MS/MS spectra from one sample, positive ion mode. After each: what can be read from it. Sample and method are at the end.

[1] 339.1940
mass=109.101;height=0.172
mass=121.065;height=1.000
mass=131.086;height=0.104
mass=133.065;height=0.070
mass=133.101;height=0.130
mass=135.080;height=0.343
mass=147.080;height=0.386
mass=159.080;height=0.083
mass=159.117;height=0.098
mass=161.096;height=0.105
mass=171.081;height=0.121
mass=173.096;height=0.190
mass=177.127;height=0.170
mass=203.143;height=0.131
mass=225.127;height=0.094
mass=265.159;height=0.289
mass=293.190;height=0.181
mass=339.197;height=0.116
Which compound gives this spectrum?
Level 3: related to the [M+H]+ ion of 17alpha-Ethinylestradiol-3-methylether, C#CC1(O)CCC2C3CCc4cc(OC)ccc4C3CCC21C, with +CO (+27.9949 Da). Likely C22H26O3, observed as [M+H]+. The scaffold is a hypothesis. Elutes at 5.0 min.
Annotated peaks: 339.197: precursor; 293.190: C21H25O+ (CH2O2 lost); 265.159: C19H21O+ (C3H6O2 lost); 225.127: C16H17O+; 177.127: C12H17O+; 173.096: C12H13O+; 171.081: C12H11O+; 161.096: C11H13O+; 159.117: C12H15+; 159.080: C11H11O+; 147.080: C10H11O+; 135.080: C9H11O+; 133.101: C10H13+; 133.065: C9H9O+; 131.086: C10H11+; 121.065: C8H9O+; 109.101: C8H13+

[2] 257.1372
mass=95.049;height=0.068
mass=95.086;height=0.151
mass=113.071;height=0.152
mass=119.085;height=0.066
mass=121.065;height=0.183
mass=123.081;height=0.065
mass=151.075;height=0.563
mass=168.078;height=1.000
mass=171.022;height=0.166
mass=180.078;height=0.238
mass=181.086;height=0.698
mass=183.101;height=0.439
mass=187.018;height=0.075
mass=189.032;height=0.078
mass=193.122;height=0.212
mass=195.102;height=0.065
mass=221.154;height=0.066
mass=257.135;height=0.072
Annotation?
Ion C13H21O5+, likely [M+H]+ of C13H20O5; structure open. Elutes at 4.6 min.
Annotated peaks: 257.135: precursor; 195.102: C11H15O3+ (C2H6O2 lost); 193.122: C12H17O2+ (CH2O2 + H2O lost); 183.101: C10H15O3+ (C3H6O2 lost); 181.086: C10H13O3+ (C3H8O2 lost); 180.078: C10H12O3+•; 168.078: C9H12O3+•; 151.075: C9H11O2+; 123.081: C8H11O+; 121.065: C8H9O+; 119.085: C9H11+; 95.086: C7H11+; 95.049: C6H7O+

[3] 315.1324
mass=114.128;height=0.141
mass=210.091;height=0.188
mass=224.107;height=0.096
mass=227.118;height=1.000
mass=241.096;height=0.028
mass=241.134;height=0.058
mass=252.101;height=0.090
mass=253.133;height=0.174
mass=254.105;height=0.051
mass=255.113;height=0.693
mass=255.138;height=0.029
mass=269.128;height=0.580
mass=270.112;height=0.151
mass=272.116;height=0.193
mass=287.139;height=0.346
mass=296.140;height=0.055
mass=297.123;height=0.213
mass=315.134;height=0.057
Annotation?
Ion C17H19N2O4+, likely [M+H]+ of C17H18N2O4; structure open. Elutes at 4.7 min.
Annotated peaks: 315.134: precursor; 297.123: C17H17N2O3+ (H2O lost); 287.139: C16H19N2O3+ (CO lost); 272.116: C15H16N2O3+•; 270.112: C16H16NO3+ (CH3NO lost); 269.128: C16H17N2O2+ (CH2O2 lost); 255.113: C15H15N2O2+ (C2H4O2 lost); 253.133: C16H17N2O+ (CH2O3 lost); 252.101: C16H14NO2+ (CH5NO2 lost); 241.134: C15H17N2O+ (C2H2O3 lost); 227.118: C14H15N2O+ (C3H4O3 lost); 224.107: C15H14NO+ (C2H5NO3 lost); 210.091: C14H12NO+
Structure candidates for C17H18N2O4 [M+H]+, most likely first: C=CC1=C(C)C(=O)NC1=Cc1[nH]c(C=O)c(CCC(=O)O)c1C, p=18%; C=CC1=C(C)C(=Cc2[nH]c(C=O)c(CCC(=O)O)c2C)NC1=O, p=9%; something else, p=73%

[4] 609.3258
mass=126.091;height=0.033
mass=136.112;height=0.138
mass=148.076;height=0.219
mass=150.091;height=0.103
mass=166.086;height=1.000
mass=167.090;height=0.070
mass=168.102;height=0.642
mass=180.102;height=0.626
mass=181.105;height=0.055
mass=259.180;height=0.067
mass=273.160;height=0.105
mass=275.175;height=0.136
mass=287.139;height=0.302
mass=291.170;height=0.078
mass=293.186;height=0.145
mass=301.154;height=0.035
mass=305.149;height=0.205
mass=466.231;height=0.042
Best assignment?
Ion C33H45N4O7+, likely [M+H]+ of C33H44N4O7; structure open. Elutes at 4.9 min.
Annotated peaks: 305.149: C16H21N2O4+; 293.186: C16H25N2O3+; 291.170: C16H23N2O3+; 287.139: C16H19N2O3+; 275.175: C16H23N2O2+; 273.160: C16H21N2O2+; 259.180: C16H23N2O+; 180.102: C10H14NO2+; 168.102: C9H14NO2+; 166.086: C9H12NO2+; 150.091: C9H12NO+; 148.076: C9H10NO+; 136.112: C9H14N+

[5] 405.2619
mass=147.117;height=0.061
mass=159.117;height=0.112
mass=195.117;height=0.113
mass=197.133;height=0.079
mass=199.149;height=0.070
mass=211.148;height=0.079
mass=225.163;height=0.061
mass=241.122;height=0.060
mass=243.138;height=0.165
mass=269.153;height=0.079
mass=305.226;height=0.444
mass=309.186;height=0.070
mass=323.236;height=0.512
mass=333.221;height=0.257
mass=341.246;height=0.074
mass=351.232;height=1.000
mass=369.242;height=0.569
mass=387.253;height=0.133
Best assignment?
Neutral formula C24H36O5 ([M+H]+); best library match 3a-7,12-diketo-cholanic-acid, SMILES CC(CCC(=O)O)C1CCC2C3C(=O)CC4CC(O)CCC4(C)C3CC(=O)C12C. Regioisomers cannot be ruled out by MS2. Elutes at 5.0 min.
Annotated peaks: 387.253: C24H35O4+ (H2O lost); 369.242: C24H33O3+ (2 H2O lost); 351.232: C24H31O2+ (3 H2O lost); 333.221: C24H29O+ (H8O4 lost); 323.236: C23H31O+ (CH6O4 lost); 305.226: C23H29+; 243.138: C16H19O2+; 211.148: C16H19+; 199.149: C15H19+; 197.133: C15H17+; 195.117: C15H15+; 159.117: C12H15+; 147.117: C11H15+

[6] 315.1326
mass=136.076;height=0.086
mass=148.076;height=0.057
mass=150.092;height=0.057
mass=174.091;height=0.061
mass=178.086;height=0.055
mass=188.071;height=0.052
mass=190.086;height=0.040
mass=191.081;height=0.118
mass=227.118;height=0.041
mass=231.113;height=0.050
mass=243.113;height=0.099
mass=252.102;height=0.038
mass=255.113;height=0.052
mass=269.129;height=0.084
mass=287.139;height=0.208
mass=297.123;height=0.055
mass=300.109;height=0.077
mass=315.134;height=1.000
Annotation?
Ion C17H19N2O4+, likely [M+H]+ of C17H18N2O4; structure open. Elutes at 5.1 min.
Annotated peaks: 315.134: precursor; 297.123: C17H17N2O3+ (H2O lost); 287.139: C16H19N2O3+ (CO lost); 269.129: C16H17N2O2+ (CH2O2 lost); 255.113: C15H15N2O2+ (C2H4O2 lost); 252.102: C16H14NO2+ (CH5NO2 lost); 243.113: C14H15N2O2+ (C3H4O2 lost); 231.113: C13H15N2O2+ (C4H4O2 lost); 227.118: C14H15N2O+ (C3H4O3 lost); 191.081: C10H11N2O2+; 190.086: C11H12NO2+; 188.071: C11H10NO2+; 178.086: C10H12NO2+; 174.091: C11H12NO+; 150.092: C9H12NO+; 148.076: C9H10NO+; 136.076: C8H10NO+

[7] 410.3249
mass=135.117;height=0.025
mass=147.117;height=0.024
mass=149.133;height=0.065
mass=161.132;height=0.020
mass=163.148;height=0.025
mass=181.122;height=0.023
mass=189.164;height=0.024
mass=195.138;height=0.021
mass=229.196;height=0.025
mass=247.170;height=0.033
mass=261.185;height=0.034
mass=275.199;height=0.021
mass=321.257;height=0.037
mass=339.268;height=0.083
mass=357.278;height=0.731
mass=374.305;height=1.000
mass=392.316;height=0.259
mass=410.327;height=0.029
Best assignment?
The ion is C24H44NO4+. Elutes at 4.9 min.
Annotated peaks: 410.327: precursor; 392.316: C24H42NO3+ (H2O lost); 374.305: C24H40NO2+ (2 H2O lost); 357.278: C24H37O2+ (2 H2O + NH3 lost); 339.268: C24H35O+ (H9NO3 lost); 149.133: C11H17+

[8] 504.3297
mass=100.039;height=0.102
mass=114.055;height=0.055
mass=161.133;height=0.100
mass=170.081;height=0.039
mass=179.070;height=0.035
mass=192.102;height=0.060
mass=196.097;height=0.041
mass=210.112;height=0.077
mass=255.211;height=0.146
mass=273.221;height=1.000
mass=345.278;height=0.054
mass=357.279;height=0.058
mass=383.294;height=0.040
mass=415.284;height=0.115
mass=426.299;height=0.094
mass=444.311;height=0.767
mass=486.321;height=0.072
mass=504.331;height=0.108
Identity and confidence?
The ion is C29H46NO6+. Elutes at 4.8 min.
Annotated peaks: 504.331: precursor; 486.321: C29H44NO5+ (H2O lost); 444.311: C27H42NO4+ (C2H4O2 lost); 426.299: C27H40NO3+ (C2H6O3 lost); 415.284: C26H39O4+ (C3H7NO2 lost); 357.279: C24H37O2+; 345.278: C23H37O2+; 273.221: C19H29O+; 255.211: C19H27+; 210.112: C11H16NO3+; 196.097: C10H14NO3+; 192.102: C11H14NO2+; 161.133: C12H17+; 114.055: C5H8NO2+; 100.039: C4H6NO2+

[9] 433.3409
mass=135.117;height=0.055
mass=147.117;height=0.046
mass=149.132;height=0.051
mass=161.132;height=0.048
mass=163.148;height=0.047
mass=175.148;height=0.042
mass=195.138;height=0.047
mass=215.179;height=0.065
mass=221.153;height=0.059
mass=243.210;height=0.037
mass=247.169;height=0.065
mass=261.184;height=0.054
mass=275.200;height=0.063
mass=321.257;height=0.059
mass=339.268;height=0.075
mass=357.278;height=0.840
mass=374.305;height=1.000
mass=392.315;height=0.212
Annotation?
The ion is C26H45N2O3+. This ion alone may not settle the call. Elutes at 4.9 min.
Annotated peaks: 392.315: C24H42NO3+ (C2H3N lost); 374.305: C24H40NO2+ (C2H5NO lost); 357.278: C24H37O2+ (C2H8N2O lost); 339.268: C24H35O+ (C2H10N2O2 lost); 321.257: C24H33+; 275.200: C18H27O2+; 261.184: C17H25O2+; 247.169: C16H23O2+; 221.153: C14H21O2+; 215.179: C16H23+; 195.138: C12H19O2+; 175.148: C13H19+; 163.148: C12H19+; 161.132: C12H17+; 149.132: C11H17+; 147.117: C11H15+; 135.117: C10H15+

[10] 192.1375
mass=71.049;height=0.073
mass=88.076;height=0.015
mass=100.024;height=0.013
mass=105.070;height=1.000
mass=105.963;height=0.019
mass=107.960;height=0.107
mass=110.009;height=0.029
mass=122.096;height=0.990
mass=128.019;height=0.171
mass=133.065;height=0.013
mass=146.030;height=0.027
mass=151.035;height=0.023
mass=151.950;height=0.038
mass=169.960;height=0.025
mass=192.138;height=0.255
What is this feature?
Ion C12H18NO+, likely [M+H]+ of C12H17NO; structure open. Elutes at 4.9 min.
Annotated peaks: 192.138: precursor; 122.096: C8H12N+ (C4H6O lost); 105.070: C8H9+ (C4H9NO lost); 71.049: C4H7O+
Structure candidates for C12H17NO [M+H]+, most likely first: N-Phenethylisobutyramide, CC(C)C(=O)NCCc1ccccc1, p=30%; C4 0 N-Acyl 2-phenylethylamine, CCCC(=O)NCCc1ccccc1, p=17%; something else, p=53%

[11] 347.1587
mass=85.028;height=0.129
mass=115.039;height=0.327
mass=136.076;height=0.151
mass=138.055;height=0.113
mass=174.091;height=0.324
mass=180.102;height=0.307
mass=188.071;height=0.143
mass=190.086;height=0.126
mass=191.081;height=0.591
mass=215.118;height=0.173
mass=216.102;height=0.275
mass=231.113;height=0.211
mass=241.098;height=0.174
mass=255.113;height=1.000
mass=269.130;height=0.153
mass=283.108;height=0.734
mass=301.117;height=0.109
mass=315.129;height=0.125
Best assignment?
Ion C18H23N2O5+, likely [M+H]+ of C18H22N2O5; structure open. Elutes at 4.7 min.
Annotated peaks: 283.108: C16H15N2O3+ (C2H8O2 lost); 255.113: C15H15N2O2+ (C3H8O3 lost); 241.098: C14H13N2O2+; 231.113: C13H15N2O2+; 216.102: C13H14NO2+; 215.118: C13H15N2O+; 191.081: C10H11N2O2+; 190.086: C11H12NO2+; 188.071: C11H10NO2+; 180.102: C10H14NO2+; 174.091: C11H12NO+; 138.055: C7H8NO2+; 136.076: C8H10NO+; 115.039: C5H7O3+; 85.028: C4H5O2+
Structure candidates for C18H22N2O5 [M+H]+, most likely first: CCOC(=O)C(Cc1c[nH]c2ccccc12)NC(=O)CCC(=O)OC, p=6%; CCOC(=O)C1C(c2ccc(OC)cc2)C2C(=O)NN=C2CC1(C)O, p=5%; something else, p=89%

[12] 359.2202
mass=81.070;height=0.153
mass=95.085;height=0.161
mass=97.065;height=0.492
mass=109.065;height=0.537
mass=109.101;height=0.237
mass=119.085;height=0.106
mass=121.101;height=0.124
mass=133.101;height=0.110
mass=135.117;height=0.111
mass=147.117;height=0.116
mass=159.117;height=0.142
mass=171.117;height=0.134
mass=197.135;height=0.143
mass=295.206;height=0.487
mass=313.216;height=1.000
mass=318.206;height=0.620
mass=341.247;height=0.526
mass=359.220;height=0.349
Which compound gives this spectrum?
Ion C22H31O4+, likely [M+H]+ of C22H30O4; structure open. Elutes at 5.2 min.
Annotated peaks: 359.220: precursor; 313.216: C21H29O2+ (CH2O2 lost); 295.206: C21H27O+ (CH2O2 + H2O lost); 171.117: C13H15+; 159.117: C12H15+; 147.117: C11H15+; 135.117: C10H15+; 133.101: C10H13+; 121.101: C9H13+; 119.085: C9H11+; 109.101: C8H13+; 109.065: C7H9O+; 97.065: C6H9O+; 95.085: C7H11+; 81.070: C6H9+
Structure candidates for C22H30O4 [M+H]+, most likely first: CC(=O)C1(OC=O)CCC2C3CCC4=CC(=O)CCC4(C)C3CCC21C, p=4%; CC1CC2C3CCC4=CC(=O)CCC4(C)C3CCC2(C)C1C(=O)C(=O)O, p=4%; 3-hydroxy-9-oxo-9,10-seco-23,24-bisnor-1,3,5-cholatrienoate, Cc1ccc(O)cc1CCC1C(=O)CCC2(C)C(C(C)C(=O)O)CCC12, p=3%; CC(C(=O)O)C1CCC2C3CCC4=CC(=O)CCC4(C)C3CC(=O)C12C (in silico), p=3%; something else, p=86%

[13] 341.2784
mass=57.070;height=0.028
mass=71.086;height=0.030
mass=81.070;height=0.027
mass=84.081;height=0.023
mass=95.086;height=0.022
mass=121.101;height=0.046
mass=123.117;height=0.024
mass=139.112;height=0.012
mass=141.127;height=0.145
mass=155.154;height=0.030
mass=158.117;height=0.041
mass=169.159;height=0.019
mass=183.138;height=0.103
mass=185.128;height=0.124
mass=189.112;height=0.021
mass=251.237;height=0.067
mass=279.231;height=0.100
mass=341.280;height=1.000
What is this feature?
Best formula C19H36N2O3 as [M+H]+; not identified further. Elutes at 5.0 min.
Annotated peaks: 341.280: precursor; 279.231: C18H31O2+ (CH6N2O lost); 251.237: C17H31O+ (C2H6N2O2 lost); 185.128: C9H17N2O2+; 183.138: C11H19O2+; 169.159: C11H21O+; 158.117: C8H16NO2+; 155.154: C9H19N2+; 141.127: C9H17O+; 139.112: C9H15O+; 123.117: C9H15+; 121.101: C9H13+; 95.086: C7H11+; 84.081: C5H10N+; 81.070: C6H9+; 71.086: C5H11+; 57.070: C4H9+

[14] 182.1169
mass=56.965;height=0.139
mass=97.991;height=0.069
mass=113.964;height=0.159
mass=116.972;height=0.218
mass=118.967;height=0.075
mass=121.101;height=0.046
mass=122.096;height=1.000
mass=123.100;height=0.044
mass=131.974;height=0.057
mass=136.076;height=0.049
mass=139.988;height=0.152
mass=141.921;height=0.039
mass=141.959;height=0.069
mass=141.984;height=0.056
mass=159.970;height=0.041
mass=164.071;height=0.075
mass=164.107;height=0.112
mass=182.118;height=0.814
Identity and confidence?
Ion C10H16NO2+, likely [M+H]+ of C10H15NO2; structure open. Elutes at 4.7 min.
Annotated peaks: 182.118: precursor; 164.107: C10H14NO+ (H2O lost); 136.076: C8H10NO+ (C2H6O lost); 122.096: C8H12N+ (C2H4O2 lost); 121.101: C9H13+ (CH3NO2 lost)

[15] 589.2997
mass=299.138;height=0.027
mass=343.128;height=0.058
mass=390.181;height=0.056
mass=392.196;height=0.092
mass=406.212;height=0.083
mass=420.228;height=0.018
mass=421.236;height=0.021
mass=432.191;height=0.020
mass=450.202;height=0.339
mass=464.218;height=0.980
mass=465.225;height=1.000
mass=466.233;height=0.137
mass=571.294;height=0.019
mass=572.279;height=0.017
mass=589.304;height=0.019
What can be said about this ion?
Ion C33H41N4O6+, likely [M+H]+ of C33H40N4O6; structure open. Elutes at 4.6 min.
Annotated peaks: 589.304: precursor; 466.233: C26H32N3O5+; 464.218: C26H30N3O5+; 450.202: C25H28N3O5+; 406.212: C24H28N3O3+; 392.196: C23H26N3O3+; 390.181: C23H24N3O3+; 343.128: C18H19N2O5+
Structure candidates for C33H40N4O6 [M+H]+, most likely first: CC=C1C(=CC2=NC(=Cc3[nH]c(CC4NC(=O)C(CC)=C4C)c(C)c3CCC(=O)O)C(CCC(=O)O)=C2C)NC(=O)C1C (in silico), p=13%; something else, p=87%

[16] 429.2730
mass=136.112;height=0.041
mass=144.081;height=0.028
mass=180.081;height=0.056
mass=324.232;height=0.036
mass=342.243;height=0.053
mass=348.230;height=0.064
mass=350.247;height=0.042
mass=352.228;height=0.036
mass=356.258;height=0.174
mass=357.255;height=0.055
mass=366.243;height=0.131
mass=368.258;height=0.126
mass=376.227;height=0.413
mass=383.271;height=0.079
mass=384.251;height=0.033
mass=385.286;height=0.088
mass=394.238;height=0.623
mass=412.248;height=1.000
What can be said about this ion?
The ion is C25H37N2O4+. Elutes at 5.1 min.
Annotated peaks: 412.248: C25H34NO4+ (NH3 lost); 394.238: C25H32NO3+ (H2O + NH3 lost); 385.286: C24H37N2O2+ (CO2 lost); 383.271: C24H35N2O2+ (CH2O2 lost); 376.227: C25H30NO2+ (2 H2O + NH3 lost); 368.258: C24H34NO2+ (CH3NO2 lost); 366.243: C24H32NO2+ (CH5NO2 lost); 357.255: C22H33N2O2+ (C3H4O2 lost); 356.258: C23H34NO2+ (C2H3NO2 lost); 350.247: C24H32NO+ (CH5NO3 lost); 342.243: C22H32NO2+ (C3H5NO2 lost); 180.081: C13H10N+; 136.112: C9H14N+

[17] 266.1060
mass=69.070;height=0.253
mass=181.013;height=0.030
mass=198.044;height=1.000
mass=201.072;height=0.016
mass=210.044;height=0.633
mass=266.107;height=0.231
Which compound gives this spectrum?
Ion C11H16N5OS+, likely [M+H]+ of C11H15N5OS; structure open. Elutes at 5.0 min.
Annotated peaks: 266.107: precursor; 210.044: C7H8N5OS+ (C4H8 lost); 198.044: C6H8N5OS+ (C5H8 lost); 69.070: C5H9+
Structure candidates for C11H15N5OS [M+H]+, most likely first: CSc1nc(NCC=C(C)C)c2[nH]c(=O)[nH]c2n1 (in silico), p=14%; something else, p=86%

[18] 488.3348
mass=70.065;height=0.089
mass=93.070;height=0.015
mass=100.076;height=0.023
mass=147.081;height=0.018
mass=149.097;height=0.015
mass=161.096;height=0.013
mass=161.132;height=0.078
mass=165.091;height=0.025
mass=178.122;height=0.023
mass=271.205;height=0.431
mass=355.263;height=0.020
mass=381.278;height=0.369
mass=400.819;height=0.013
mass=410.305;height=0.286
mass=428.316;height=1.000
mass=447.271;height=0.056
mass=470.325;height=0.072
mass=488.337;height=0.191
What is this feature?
The ion is C29H46NO5+. Elutes at 5.0 min.
Annotated peaks: 488.337: precursor; 470.325: C29H44NO4+ (H2O lost); 428.316: C27H42NO3+ (C2H4O2 lost); 410.305: C27H40NO2+ (C2H6O3 lost); 381.278: C26H37O2+; 271.205: C19H27O+; 161.132: C12H17+; 70.065: C4H8N+

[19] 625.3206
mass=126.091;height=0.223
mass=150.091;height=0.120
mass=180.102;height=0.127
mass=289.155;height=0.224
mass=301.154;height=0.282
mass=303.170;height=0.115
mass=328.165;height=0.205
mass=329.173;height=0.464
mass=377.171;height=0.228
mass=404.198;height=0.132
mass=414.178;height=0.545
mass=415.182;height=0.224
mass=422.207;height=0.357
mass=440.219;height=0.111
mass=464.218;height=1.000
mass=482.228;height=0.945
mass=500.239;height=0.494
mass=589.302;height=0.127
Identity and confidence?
Ion C33H45N4O8+, likely [M+H]+ of C33H44N4O8; structure open. Likely class: Tetrapyrroles and derivatives. Elutes at 4.9 min.
Annotated peaks: 589.302: C33H41N4O6+ (2 H2O lost); 500.239: C26H34N3O7+; 482.228: C26H32N3O6+; 464.218: C26H30N3O5+; 440.219: C24H30N3O5+; 422.207: C24H28N3O4+; 414.178: C22H26N2O6+•; 404.198: C24H26N3O3+; 377.171: C19H25N2O6+; 329.173: C18H23N3O3+•; 328.165: C18H22N3O3+; 303.170: C17H23N2O3+; 301.154: C17H21N2O3+; 289.155: C16H21N2O3+; 180.102: C10H14NO2+; 150.091: C9H12NO+; 126.091: C7H12NO+

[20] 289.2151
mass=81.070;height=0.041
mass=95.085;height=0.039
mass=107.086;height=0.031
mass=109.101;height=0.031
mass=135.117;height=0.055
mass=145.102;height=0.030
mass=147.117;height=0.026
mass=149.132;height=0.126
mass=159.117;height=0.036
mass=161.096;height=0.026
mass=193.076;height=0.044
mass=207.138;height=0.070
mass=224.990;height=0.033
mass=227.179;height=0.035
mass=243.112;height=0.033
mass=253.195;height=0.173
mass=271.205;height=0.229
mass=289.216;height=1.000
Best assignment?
Ion C19H29O2+, likely [M+H]+ of C19H28O2; structure open. Elutes at 5.1 min.
Annotated peaks: 289.216: precursor; 271.205: C19H27O+ (H2O lost); 253.195: C19H25+ (2 H2O lost); 227.179: C17H23+ (C2H6O2 lost); 207.138: C13H19O2+ (C6H10 lost); 161.096: C11H13O+; 159.117: C12H15+; 149.132: C11H17+; 147.117: C11H15+; 145.102: C11H13+; 135.117: C10H15+; 109.101: C8H13+; 107.086: C8H11+; 95.085: C7H11+; 81.070: C6H9+

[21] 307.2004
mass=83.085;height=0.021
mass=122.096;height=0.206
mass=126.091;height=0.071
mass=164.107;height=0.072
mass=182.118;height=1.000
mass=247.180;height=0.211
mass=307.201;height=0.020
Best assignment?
Ion formula probably C17H27N2O3+. Elutes at 4.7 min.
Annotated peaks: 307.201: precursor; 247.180: C15H23N2O+ (C2H4O2 lost); 182.118: C10H16NO2+; 164.107: C10H14NO+; 126.091: C7H12NO+; 122.096: C8H12N+

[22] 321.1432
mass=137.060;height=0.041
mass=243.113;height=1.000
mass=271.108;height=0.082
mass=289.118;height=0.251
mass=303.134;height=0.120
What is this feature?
Ion C16H21N2O5+, likely [M+H]+ of C16H20N2O5; structure open. Elutes at 5.0 min.
Annotated peaks: 303.134: C16H19N2O4+ (H2O lost); 289.118: C15H17N2O4+ (CH4O lost); 271.108: C15H15N2O3+ (CH6O2 lost); 243.113: C14H15N2O2+ (C2H6O3 lost); 137.060: C8H9O2+

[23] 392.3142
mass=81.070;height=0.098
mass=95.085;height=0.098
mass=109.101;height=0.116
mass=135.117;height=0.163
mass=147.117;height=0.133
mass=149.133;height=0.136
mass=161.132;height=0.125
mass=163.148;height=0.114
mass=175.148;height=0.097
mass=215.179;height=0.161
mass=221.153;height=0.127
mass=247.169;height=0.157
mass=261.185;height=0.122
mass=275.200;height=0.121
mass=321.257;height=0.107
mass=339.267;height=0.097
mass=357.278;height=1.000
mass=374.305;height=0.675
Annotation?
The ion is C24H42NO3+. Elutes at 4.9 min.
Annotated peaks: 374.305: C24H40NO2+ (H2O lost); 357.278: C24H37O2+ (H2O + NH3 lost); 339.267: C24H35O+ (2 H2O + NH3 lost); 321.257: C24H33+ (H9NO3 lost); 275.200: C18H27O2+; 261.185: C17H25O2+; 247.169: C16H23O2+; 221.153: C14H21O2+; 215.179: C16H23+; 175.148: C13H19+; 163.148: C12H19+; 161.132: C12H17+; 149.133: C11H17+; 147.117: C11H15+; 135.117: C10H15+; 109.101: C8H13+; 95.085: C7H11+; 81.070: C6H9+

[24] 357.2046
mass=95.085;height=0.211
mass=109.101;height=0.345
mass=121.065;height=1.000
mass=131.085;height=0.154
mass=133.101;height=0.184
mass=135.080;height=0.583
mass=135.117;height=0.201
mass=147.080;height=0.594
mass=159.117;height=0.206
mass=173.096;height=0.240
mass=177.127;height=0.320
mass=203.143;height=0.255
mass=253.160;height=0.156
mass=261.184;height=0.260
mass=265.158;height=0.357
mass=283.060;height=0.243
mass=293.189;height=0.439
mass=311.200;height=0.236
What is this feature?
The ion is C22H29O4+. Elutes at 5.0 min.
Annotated peaks: 311.200: C21H27O2+ (CH2O2 lost); 293.189: C21H25O+ (CH2O2 + H2O lost); 265.158: C19H21O+ (C3H8O3 lost); 261.184: C17H25O2+ (C5H4O2 lost); 253.160: C18H21O+; 203.143: C14H19O+; 177.127: C12H17O+; 173.096: C12H13O+; 159.117: C12H15+; 147.080: C10H11O+; 135.117: C10H15+; 135.080: C9H11O+; 133.101: C10H13+; 131.085: C10H11+; 121.065: C8H9O+; 109.101: C8H13+; 95.085: C7H11+

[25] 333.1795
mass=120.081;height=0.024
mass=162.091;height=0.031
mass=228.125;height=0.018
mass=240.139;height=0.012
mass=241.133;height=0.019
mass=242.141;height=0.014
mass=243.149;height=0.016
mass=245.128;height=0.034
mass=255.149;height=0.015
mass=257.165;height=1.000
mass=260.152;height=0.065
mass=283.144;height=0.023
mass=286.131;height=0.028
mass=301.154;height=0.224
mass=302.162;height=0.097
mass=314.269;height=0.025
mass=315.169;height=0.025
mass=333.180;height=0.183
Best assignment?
Ion C18H25N2O4+, likely [M+H]+ of C18H24N2O4; structure open. Elutes at 4.6 min.
Annotated peaks: 333.180: precursor; 301.154: C17H21N2O3+ (CH4O lost); 257.165: C16H21N2O+ (C2H4O3 lost)

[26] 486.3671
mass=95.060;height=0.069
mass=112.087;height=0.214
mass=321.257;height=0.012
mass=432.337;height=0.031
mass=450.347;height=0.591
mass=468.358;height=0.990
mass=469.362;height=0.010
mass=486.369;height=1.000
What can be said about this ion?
Ion C29H48N3O3+, likely [M+H]+ of C29H47N3O3; structure open. Elutes at 4.9 min.
Annotated peaks: 486.369: precursor; 468.358: C29H46N3O2+ (H2O lost); 450.347: C29H44N3O+ (2 H2O lost); 112.087: C5H10N3+; 95.060: C5H7N2+
Structure candidates for C29H47N3O3 [M+H]+, most likely first: CC(CCC(=O)NCCc1cnc[nH]1)C1CCC2C3CC(O)C4CC(O)CCC4(C)C3CCC12C (in silico), p=10%; something else, p=90%

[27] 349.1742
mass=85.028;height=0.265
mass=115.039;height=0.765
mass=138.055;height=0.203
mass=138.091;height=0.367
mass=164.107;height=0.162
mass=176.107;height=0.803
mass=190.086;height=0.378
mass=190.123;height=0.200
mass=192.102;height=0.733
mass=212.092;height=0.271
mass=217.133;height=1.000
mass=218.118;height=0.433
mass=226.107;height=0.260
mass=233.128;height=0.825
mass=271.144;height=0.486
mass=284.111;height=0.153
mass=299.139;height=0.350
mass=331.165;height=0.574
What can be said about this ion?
The ion is C18H25N2O5+. Elutes at 4.7 min.
Annotated peaks: 331.165: C18H23N2O4+ (H2O lost); 299.139: C17H19N2O3+ (CH6O2 lost); 271.144: C16H19N2O2+ (C2H6O3 lost); 233.128: C13H17N2O2+; 226.107: C11H16NO4+; 218.118: C13H16NO2+; 217.133: C13H17N2O+; 212.092: C10H14NO4+; 192.102: C11H14NO2+; 190.123: C12H16NO+; 190.086: C11H12NO2+; 176.107: C11H14NO+; 164.107: C10H14NO+; 138.091: C8H12NO+; 138.055: C7H8NO2+; 115.039: C5H7O3+; 85.028: C4H5O2+

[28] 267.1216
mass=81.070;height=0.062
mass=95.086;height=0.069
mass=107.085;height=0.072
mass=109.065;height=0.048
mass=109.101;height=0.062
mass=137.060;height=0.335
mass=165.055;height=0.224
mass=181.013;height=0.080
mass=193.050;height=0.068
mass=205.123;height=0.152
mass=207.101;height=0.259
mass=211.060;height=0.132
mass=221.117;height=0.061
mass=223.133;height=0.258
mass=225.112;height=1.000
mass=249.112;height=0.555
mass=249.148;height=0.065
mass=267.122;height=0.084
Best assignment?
The ion is C14H19O5+. Elutes at 4.9 min.
Annotated peaks: 267.122: precursor; 249.112: C14H17O4+ (H2O lost); 225.112: C12H17O4+ (C2H2O lost); 223.133: C13H19O3+ (CO2 lost); 221.117: C13H17O3+ (CH2O2 lost); 211.060: C10H11O5+ (C4H8 lost); 207.101: C12H15O3+ (C2H4O2 lost); 205.123: C13H17O2+ (CH2O3 lost); 193.050: C10H9O4+ (C4H10O lost); 181.013: C8H5O5+ (C6H14 lost); 165.055: C9H9O3+; 137.060: C8H9O2+; 109.101: C8H13+; 109.065: C7H9O+; 107.085: C8H11+; 95.086: C7H11+; 81.070: C6H9+

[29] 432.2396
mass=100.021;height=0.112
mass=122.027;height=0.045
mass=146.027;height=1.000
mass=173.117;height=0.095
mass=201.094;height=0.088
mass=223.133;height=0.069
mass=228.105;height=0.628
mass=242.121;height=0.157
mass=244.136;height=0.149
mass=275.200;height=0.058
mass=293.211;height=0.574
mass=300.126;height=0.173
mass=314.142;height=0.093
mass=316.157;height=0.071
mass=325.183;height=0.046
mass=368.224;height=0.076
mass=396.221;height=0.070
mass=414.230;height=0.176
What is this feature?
Ion C21H38NO6S+, likely [M+H]+ of C21H37NO6S; structure open. Elutes at 4.6 min.
Annotated peaks: 414.230: C21H36NO5S+ (H2O lost); 396.221: C21H34NO4S+ (2 H2O lost); 368.224: C20H34NO3S+ (CH2O2 + H2O lost); 325.183: C18H29O3S+; 316.157: C15H26NO4S+; 314.142: C15H24NO4S+; 300.126: C14H22NO4S+; 293.211: C18H29O3+; 275.200: C18H27O2+; 244.136: C12H22NO2S+; 242.121: C12H20NO2S+; 228.105: C11H18NO2S+; 223.133: C13H19O3+; 201.094: C10H17O2S+; 173.117: C9H17O3+; 146.027: C5H8NO2S+; 122.027: C3H8NO2S+; 100.021: C4H6NS+
Structure candidates for C21H37NO6S [M+H]+, most likely first: CCCCCC(O)C(C=CC(=O)CCCCCCCC(=O)O)SCC(N)C(=O)O (in silico), p=13%; CCCCCC1OC1C(CC(=O)CCCCCCCC(=O)O)SCC(N)C(=O)O (in silico), p=7%; something else, p=80%

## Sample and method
Organism: Hyaena hyaena
Mass spectrometer: Q Exactive
Preparation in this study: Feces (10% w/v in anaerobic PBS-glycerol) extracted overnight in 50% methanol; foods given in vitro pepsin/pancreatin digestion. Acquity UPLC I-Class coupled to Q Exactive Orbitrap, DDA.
Material: feces
Extract: 50% methanol
Method: LC-MS/MS, Q Exactive, DDA
Project: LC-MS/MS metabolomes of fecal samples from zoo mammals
Tags: Feces
Repository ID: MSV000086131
